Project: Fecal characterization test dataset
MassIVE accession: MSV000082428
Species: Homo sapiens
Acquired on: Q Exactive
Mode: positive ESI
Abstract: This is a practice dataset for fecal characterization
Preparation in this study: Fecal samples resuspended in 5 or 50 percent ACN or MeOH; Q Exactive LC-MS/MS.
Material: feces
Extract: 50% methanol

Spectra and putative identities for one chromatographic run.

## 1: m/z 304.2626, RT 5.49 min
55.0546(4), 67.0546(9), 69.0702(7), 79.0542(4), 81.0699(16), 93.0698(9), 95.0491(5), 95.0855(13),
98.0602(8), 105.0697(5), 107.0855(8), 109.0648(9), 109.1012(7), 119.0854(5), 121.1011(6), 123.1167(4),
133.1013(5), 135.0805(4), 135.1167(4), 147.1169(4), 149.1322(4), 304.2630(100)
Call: Best ion formula, uncertain: C20H34NO+.
Peaks: 304.2630 C20H34NO+ precursor; 149.1322 C11H17+; 147.1169 C11H15+; 135.1167 C10H15+; 135.0805 C9H11O+; 133.1013 C10H13+; 123.1167 C9H15+; 121.1011 C9H13+; 119.0854 C9H11+; 109.1012 C8H13+; 109.0648 C7H9O+; 107.0855 C8H11+; 105.0697 C8H9+; 98.0602 C5H8NO+; 95.0855 C7H11+; 95.0491 C6H7O+; 93.0698 C7H9+; 81.0699 C6H9+; 79.0542 C6H7+; 69.0702 C5H9+; 67.0546 C5H7+; 55.0546 C4H7+

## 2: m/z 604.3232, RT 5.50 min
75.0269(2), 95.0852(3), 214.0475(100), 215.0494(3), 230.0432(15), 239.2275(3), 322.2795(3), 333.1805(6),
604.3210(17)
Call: Likely formula C34H47NO7 ([M+Na]+, ion C34H47NNaO7+). This ion alone may not settle the call.
Peaks: 604.3210 C34H47NNaO7+ precursor; 230.0432 C10H9NNaO4+; 214.0475 C10H9NNaO3+

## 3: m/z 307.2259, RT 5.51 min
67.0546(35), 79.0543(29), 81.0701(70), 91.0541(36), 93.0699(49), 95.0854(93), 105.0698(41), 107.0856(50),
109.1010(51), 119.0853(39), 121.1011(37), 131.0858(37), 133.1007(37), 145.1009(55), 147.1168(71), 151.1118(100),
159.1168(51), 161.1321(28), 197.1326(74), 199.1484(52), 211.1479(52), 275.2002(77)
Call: The ion is C19H31O3+.
Peaks: 275.2002 C18H27O2+; 211.1479 C16H19+; 161.1321 C12H17+; 159.1168 C12H15+; 151.1118 C10H15O+; 147.1168 C11H15+; 145.1009 C11H13+; 133.1007 C10H13+; 131.0858 C10H11+; 121.1011 C9H13+; 119.0853 C9H11+; 109.1010 C8H13+; 107.0856 C8H11+; 105.0698 C8H9+; 95.0854 C7H11+; 93.0699 C7H9+; 91.0541 C7H7+; 81.0701 C6H9+; 79.0543 C6H7+; 67.0546 C5H7+

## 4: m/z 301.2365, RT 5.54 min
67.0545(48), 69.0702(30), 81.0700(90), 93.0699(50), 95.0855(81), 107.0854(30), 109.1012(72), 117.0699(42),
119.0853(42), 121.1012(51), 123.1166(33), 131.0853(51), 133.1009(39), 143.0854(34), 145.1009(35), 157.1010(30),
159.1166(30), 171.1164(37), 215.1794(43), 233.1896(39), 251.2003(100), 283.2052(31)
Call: Likely formula C17H32O4 ([M+H]+, ion C17H33O4+).
Structure candidates for C17H32O4 [M+H]+, most likely first: 49% methyl 16-hydroxy-9-oxohexadecanoate, COC(=O)CCCCCCCC(=O)CCCCCCCO; 5% methyl 16-hydroxy-8-oxohexadecanoate, COC(=O)CCCCCCC(=O)CCCCCCCCO; 46% something else
Peaks: 251.2003 C16H27O2+; 233.1896 C16H25O+; 215.1794 C16H23+; 159.1166 C12H15+; 157.1010 C12H13+; 145.1009 C11H13+; 143.0854 C11H11+; 133.1009 C10H13+; 131.0853 C10H11+; 123.1166 C9H15+; 121.1012 C9H13+; 119.0853 C9H11+; 117.0699 C9H9+; 109.1012 C8H13+; 107.0854 C8H11+; 95.0855 C7H11+; 93.0699 C7H9+; 81.0700 C6H9+; 69.0702 C5H9+; 67.0545 C5H7+

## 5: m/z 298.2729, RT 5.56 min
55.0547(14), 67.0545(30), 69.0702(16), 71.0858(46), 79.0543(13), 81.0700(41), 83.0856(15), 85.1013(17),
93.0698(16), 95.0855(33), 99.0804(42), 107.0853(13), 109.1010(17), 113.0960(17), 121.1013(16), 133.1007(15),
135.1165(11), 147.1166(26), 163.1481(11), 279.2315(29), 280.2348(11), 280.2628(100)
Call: Likely formula C18H35NO2 ([M+H]+, ion C18H36NO2+).
Peaks: 280.2628 C18H34NO+; 163.1481 C12H19+; 147.1166 C11H15+; 135.1165 C10H15+; 133.1007 C10H13+; 121.1013 C9H13+; 113.0960 C7H13O+; 109.1010 C8H13+; 107.0853 C8H11+; 99.0804 C6H11O+; 95.0855 C7H11+; 93.0698 C7H9+; 85.1013 C6H13+; 83.0856 C6H11+; 81.0700 C6H9+; 79.0543 C6H7+; 71.0858 C5H11+; 69.0702 C5H9+; 67.0545 C5H7+; 55.0547 C4H7+

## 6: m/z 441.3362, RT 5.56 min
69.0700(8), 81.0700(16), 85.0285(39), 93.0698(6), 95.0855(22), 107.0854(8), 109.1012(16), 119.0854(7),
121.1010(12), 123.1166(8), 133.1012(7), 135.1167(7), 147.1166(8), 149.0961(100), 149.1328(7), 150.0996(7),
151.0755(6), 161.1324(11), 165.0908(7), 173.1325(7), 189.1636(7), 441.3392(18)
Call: The ion is C29H45O3+.
Structure candidates, most likely first: 10% 13'-hydroxy-alpha-tocotrienol, CC(=CCCC(C)=CCCC(C)=CCCC1(C)CCc2c(C)c(O)c(C)c(C)c2O1)CO as [M+H]+; 6% CC(C)C1=C2C3CCC4C(C)(CCC5C(C)(C)C(O)CCC54C)C3CCC2(C=O)CC1=O as [M+H]+; 4% CC(=CCCC(C)=CCCC(C)=CCCC(C)(O)CCc1c(C)c(O)c(C)c(C)c1O)CO as [M+H-H2O]+; 3% CC1C(=O)CCC2C3(C)CCC4CC5CC(C)(C)CCC5(C)CC4(C)C3C(=O)CC12C=O as [M+H]+; 77% something else
Peaks: 441.3392 C29H45O3+ precursor; 189.1636 C14H21+; 173.1325 C13H17+; 165.0908 C10H13O2+; 161.1324 C12H17+; 151.0755 C9H11O2+; 149.1328 C11H17+; 149.0961 C10H13O+; 147.1166 C11H15+; 135.1167 C10H15+; 133.1012 C10H13+; 123.1166 C9H15+; 121.1010 C9H13+; 119.0854 C9H11+; 109.1012 C8H13+; 107.0854 C8H11+; 95.0855 C7H11+; 93.0698 C7H9+; 85.0285 C4H5O2+; 81.0700 C6H9+; 69.0700 C5H9+

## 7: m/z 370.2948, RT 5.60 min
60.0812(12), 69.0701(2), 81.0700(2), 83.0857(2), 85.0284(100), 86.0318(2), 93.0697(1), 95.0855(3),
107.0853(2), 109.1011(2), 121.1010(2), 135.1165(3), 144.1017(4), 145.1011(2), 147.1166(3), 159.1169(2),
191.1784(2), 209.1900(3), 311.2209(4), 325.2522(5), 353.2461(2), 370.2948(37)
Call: CAR 14:1, C21H39NO4, [M+H]+; acylcarnitine by its class-specific fragments.
Peaks: 370.2948 C21H40NO4+ precursor; 85.0284 C4H5O2+; 60.0812 C3H10N+

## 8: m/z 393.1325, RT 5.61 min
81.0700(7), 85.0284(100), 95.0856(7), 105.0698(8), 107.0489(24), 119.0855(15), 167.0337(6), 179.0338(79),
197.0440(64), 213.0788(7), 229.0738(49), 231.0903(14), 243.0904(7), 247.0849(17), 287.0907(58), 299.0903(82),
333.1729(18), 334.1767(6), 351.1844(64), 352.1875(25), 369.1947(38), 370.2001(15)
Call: Likely formula C23H20O6 ([M+H]+, ion C23H21O6+).
Structure candidates for C23H20O6 [M+H]+, most likely first: 7% Methylphelligrin B, COc1cc(O)c2c(c1Cc1ccccc1O)OC(c1ccc(O)cc1)CC2=O; 7% methylphelligrin A, COc1cc2c(c(O)c1Cc1ccccc1O)C(=O)CC(c1ccc(O)cc1)O2; 7% COc1cc(O)c(Cc2ccccc2O)c(O)c1C(=O)C=Cc1ccc(O)cc1; 5% COc1cc(O)c(Cc2ccccc2O)c2c1C(=O)CC(c1ccc(O)cc1)O2 (in silico); 74% something else
Peaks: 299.0903 C17H15O5+; 287.0907 C16H15O5+; 197.0440 C9H9O5+; 179.0338 C9H7O4+; 167.0337 C8H7O4+; 119.0855 C9H11+; 107.0489 C7H7O+; 105.0698 C8H9+; 95.0856 C7H11+; 85.0284 C4H5O2+; 81.0700 C6H9+

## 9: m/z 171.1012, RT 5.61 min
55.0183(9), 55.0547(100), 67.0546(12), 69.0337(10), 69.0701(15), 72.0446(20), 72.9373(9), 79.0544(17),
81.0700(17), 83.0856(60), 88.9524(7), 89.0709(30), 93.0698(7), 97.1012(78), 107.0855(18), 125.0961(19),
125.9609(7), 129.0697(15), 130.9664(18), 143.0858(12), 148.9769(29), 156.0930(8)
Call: The ion is C9H15O3+.
Peaks: 125.0961 C8H13O+; 107.0855 C8H11+; 97.1012 C7H13+; 93.0698 C7H9+; 83.0856 C6H11+; 81.0700 C6H9+; 79.0544 C6H7+; 69.0701 C5H9+; 69.0337 C4H5O+; 67.0546 C5H7+; 55.0547 C4H7+; 55.0183 C3H3O+

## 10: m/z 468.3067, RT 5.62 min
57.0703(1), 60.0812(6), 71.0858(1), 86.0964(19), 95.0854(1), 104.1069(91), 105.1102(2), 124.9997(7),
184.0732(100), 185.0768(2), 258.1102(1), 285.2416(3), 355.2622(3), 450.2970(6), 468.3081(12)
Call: lysophosphatidylcholine; LPC 14:0; C22H46NO7P; [M+H]+.
Peaks: 468.3081 C22H47NO7P+ precursor; 450.2970 C22H45NO6P+; 184.0732 C5H15NO4P+; 124.9997 C2H6O4P+; 104.1069 C5H14NO+; 86.0964 C5H12N+; 60.0812 C3H10N+

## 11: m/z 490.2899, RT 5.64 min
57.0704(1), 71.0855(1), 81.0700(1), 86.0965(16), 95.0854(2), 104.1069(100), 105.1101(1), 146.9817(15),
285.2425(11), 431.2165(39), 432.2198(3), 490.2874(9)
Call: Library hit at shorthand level: LPC 14:0 | C22H46NO7P | [M+Na]+.
Peaks: 490.2874 C22H46NNaO7P+ precursor; 431.2165 C19H37NaO7P+; 285.2425 C17H33O3+; 146.9817 C2H5NaO4P+; 104.1069 C5H14NO+; 86.0965 C5H12N+

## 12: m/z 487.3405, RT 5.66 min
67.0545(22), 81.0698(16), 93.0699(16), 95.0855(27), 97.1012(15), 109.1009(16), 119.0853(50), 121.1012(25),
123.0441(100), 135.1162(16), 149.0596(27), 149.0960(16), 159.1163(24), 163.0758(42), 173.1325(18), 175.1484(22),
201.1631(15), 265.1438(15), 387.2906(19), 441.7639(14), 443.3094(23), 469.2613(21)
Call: The ion is C30H47O5+.
Peaks: 387.2906 C25H39O3+; 265.1438 C15H21O4+; 201.1631 C15H21+; 175.1484 C13H19+; 173.1325 C13H17+; 163.0758 C10H11O2+; 159.1163 C12H15+; 149.0960 C10H13O+; 149.0596 C9H9O2+; 135.1162 C10H15+; 123.0441 C7H7O2+; 121.1012 C9H13+; 119.0853 C9H11+; 109.1009 C8H13+; 97.1012 C7H13+; 95.0855 C7H11+; 93.0699 C7H9+; 81.0698 C6H9+; 67.0545 C5H7+

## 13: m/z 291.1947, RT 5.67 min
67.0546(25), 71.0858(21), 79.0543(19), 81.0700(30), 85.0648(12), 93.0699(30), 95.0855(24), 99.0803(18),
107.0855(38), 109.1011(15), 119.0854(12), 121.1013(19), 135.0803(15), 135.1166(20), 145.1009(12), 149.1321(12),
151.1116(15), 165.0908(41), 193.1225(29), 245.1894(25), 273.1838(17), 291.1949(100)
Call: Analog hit: FA 18:3;O | [M+H-H2O]+ | delta +13.9793 | +O -H2. 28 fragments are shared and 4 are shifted. That gives C18H27O3+. Reads as CH2 oxidized to a carbonyl. Treat the relationship as a lead only.
Peaks: 291.1949 C18H27O3+ precursor; 273.1838 C18H25O2+; 193.1225 C12H17O2+; 165.0908 C10H13O2+; 151.1116 C10H15O+; 149.1321 C11H17+; 145.1009 C11H13+; 135.1166 C10H15+; 135.0803 C9H11O+; 121.1013 C9H13+; 119.0854 C9H11+; 109.1011 C8H13+; 107.0855 C8H11+; 99.0803 C6H11O+; 95.0855 C7H11+; 93.0699 C7H9+; 85.0648 C5H9O+; 81.0700 C6H9+; 79.0543 C6H7+; 71.0858 C5H11+; 67.0546 C5H7+

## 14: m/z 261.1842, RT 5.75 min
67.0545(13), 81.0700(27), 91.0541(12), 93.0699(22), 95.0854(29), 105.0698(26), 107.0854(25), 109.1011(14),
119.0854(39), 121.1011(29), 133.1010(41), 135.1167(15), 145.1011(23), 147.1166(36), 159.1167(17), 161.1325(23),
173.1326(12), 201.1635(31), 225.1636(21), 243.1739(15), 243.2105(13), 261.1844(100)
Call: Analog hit: Dihydrotestosterone | CC12CCC3C(CCC4CC(=O)CCC43C)C1CCC2O | [M+H]+ | delta -30.0470 | -C2H6. (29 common, 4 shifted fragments) That gives C17H24O2 ([M+H]+). The link is tentative.
Peaks: 261.1844 C17H25O2+ precursor; 243.1739 C17H23O+; 225.1636 C17H21+; 201.1635 C15H21+; 173.1326 C13H17+; 161.1325 C12H17+; 159.1167 C12H15+; 147.1166 C11H15+; 145.1011 C11H13+; 135.1167 C10H15+; 133.1010 C10H13+; 121.1011 C9H13+; 119.0854 C9H11+; 109.1011 C8H13+; 107.0854 C8H11+; 105.0698 C8H9+; 95.0854 C7H11+; 93.0699 C7H9+; 91.0541 C7H7+; 81.0700 C6H9+; 67.0545 C5H7+

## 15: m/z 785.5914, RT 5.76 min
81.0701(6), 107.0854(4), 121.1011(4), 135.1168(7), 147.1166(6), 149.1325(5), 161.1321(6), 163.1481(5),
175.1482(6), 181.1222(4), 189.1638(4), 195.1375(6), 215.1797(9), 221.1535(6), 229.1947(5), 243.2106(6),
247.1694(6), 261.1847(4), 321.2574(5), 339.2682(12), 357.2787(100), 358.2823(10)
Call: The ion is C48H81O8+.
Structure candidates for C24H40O4 [2M+H]+, most likely first: 30% Deoxycholic acid, CC(CCC(=O)O)C1CCC2C3CCC4CC(O)CCC4(C)C3CC(O)C12C; 13% ChenoDeoxyCholic acid, CC(CCC(=O)O)C1CCC2C3C(O)CC4CC(O)CCC4(C)C3CCC12C; 5% Hyodeoxycholic acid, CC(CCC(=O)O)C1CCC2C3CC(O)C4CC(O)CCC4(C)C3CCC12C; 4% CC(CCC(=O)O)C1CCC2C3CCC4CC(O)CCC4(C)C3C(O)CC12C; 3% 1beta,3alpha-Dihydroxy-5beta-cholan-24-oic Acid, CC(CCC(=O)O)C1CCC2C3CCC4CC(O)CC(O)C4(C)C3CCC12C; 45% something else
Peaks: 357.2787 C24H37O2+; 339.2682 C24H35O+; 321.2574 C24H33+; 247.1694 C16H23O2+; 243.2106 C18H27+; 229.1947 C17H25+; 221.1535 C14H21O2+; 215.1797 C16H23+; 195.1375 C12H19O2+; 175.1482 C13H19+; 163.1481 C12H19+; 161.1321 C12H17+; 149.1325 C11H17+; 147.1166 C11H15+; 135.1168 C10H15+; 121.1011 C9H13+; 107.0854 C8H11+; 81.0701 C6H9+

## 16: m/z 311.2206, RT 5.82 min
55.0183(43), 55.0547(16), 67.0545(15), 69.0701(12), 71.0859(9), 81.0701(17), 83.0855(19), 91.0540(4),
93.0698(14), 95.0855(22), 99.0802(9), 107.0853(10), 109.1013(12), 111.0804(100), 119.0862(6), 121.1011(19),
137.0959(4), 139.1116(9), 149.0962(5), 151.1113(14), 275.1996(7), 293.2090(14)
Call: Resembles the [M+H]+ spectrum of FA 18:2;O (m/z 297.2424); the precursor differs by +O -H2. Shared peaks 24, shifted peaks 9. Ion C18H31O4+, neutral C18H30O4. Reads as CH2 oxidized to a carbonyl. The scaffold is a hypothesis.
Peaks: 275.1996 C18H27O2+; 151.1113 C10H15O+; 149.0962 C10H13O+; 139.1116 C9H15O+; 137.0959 C9H13O+; 121.1011 C9H13+; 119.0862 C9H11+; 111.0804 C7H11O+; 109.1013 C8H13+; 107.0853 C8H11+; 99.0802 C6H11O+; 95.0855 C7H11+; 93.0698 C7H9+; 91.0540 C7H7+; 83.0855 C6H11+; 81.0701 C6H9+; 71.0859 C5H11+; 69.0701 C5H9+; 67.0545 C5H7+; 55.0547 C4H7+; 55.0183 C3H3O+

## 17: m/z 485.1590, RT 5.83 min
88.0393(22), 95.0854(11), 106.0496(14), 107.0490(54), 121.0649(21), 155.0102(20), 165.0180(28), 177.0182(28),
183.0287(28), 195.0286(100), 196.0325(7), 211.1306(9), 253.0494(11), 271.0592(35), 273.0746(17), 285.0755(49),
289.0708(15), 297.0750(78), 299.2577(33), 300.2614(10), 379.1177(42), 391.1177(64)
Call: Likely formula C29H24O7 ([M+H]+, ion C29H25O7+).
Peaks: 391.1177 C23H19O6+; 379.1177 C22H19O6+; 297.0750 C17H13O5+; 289.0708 C15H13O6+; 285.0755 C16H13O5+; 273.0746 C15H13O5+; 271.0592 C15H11O5+; 253.0494 C15H9O4+; 195.0286 C9H7O5+; 183.0287 C8H7O5+; 177.0182 C9H5O4+; 165.0180 C8H5O4+; 121.0649 C8H9O+; 107.0490 C7H7O+; 95.0854 C7H11+

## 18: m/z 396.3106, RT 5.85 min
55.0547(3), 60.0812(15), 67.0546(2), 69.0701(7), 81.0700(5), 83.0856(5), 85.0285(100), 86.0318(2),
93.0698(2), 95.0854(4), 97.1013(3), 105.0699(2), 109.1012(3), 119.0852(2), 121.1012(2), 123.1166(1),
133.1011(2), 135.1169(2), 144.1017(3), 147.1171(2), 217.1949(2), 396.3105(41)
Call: The ion is C23H42NO4+.
Peaks: 396.3105 C23H42NO4+ precursor; 95.0854 C7H11+; 85.0285 C4H5O2+; 83.0856 C6H11+; 81.0700 C6H9+; 69.0701 C5H9+; 60.0812 C3H10N+

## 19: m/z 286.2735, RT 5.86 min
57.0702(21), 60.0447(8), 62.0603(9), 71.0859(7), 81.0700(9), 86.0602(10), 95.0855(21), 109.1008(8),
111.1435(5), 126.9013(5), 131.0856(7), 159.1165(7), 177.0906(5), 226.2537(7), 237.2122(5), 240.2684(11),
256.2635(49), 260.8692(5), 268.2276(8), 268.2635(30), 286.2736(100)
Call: The ion is C17H36NO2+.
Structure candidates for C17H35NO2 [M+H]+, most likely first: 14% 3-dehydro-15-methylhexadecasphinganine, CC(C)CCCCCCCCCCCC(=O)C(N)CO; 4% 2-amino-1-hydroxyheptadecan-3-one, CCCCCCCCCCCCCCC(=O)C(N)CO; 82% something else
Peaks: 286.2736 C17H36NO2+ precursor; 268.2635 C17H34NO+; 256.2635 C16H34NO+; 240.2684 C16H34N+; 226.2537 C15H32N+; 109.1008 C8H13+; 95.0855 C7H11+; 86.0602 C4H8NO+; 81.0700 C6H9+; 71.0859 C5H11+; 62.0603 C2H8NO+; 60.0447 C2H6NO+; 57.0702 C4H9+

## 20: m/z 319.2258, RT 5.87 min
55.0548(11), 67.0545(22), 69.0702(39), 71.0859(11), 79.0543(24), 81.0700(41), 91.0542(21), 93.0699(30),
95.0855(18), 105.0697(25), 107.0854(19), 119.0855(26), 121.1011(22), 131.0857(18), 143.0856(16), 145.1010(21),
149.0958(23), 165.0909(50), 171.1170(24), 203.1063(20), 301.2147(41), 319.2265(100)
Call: The ion is C20H31O3+.
Structure candidates for C20H32O4 [M+H-H2O]+, most likely first: 18% Prostaglandin A1, CCCCCC(O)C=CC1C=CC(=O)C1CCCCCCC(=O)O; 6% CCCCCC(O)C=CC1=C(CCCCCCC(=O)O)CCC1=O; 76% something else
Peaks: 319.2265 C20H31O3+ precursor; 203.1063 C13H15O2+; 171.1170 C13H15+; 165.0909 C10H13O2+; 149.0958 C10H13O+; 145.1010 C11H13+; 143.0856 C11H11+; 131.0857 C10H11+; 121.1011 C9H13+; 119.0855 C9H11+; 107.0854 C8H11+; 105.0697 C8H9+; 95.0855 C7H11+; 93.0699 C7H9+; 91.0542 C7H7+; 81.0700 C6H9+; 79.0543 C6H7+; 71.0859 C5H11+; 69.0702 C5H9+; 67.0545 C5H7+; 55.0548 C4H7+
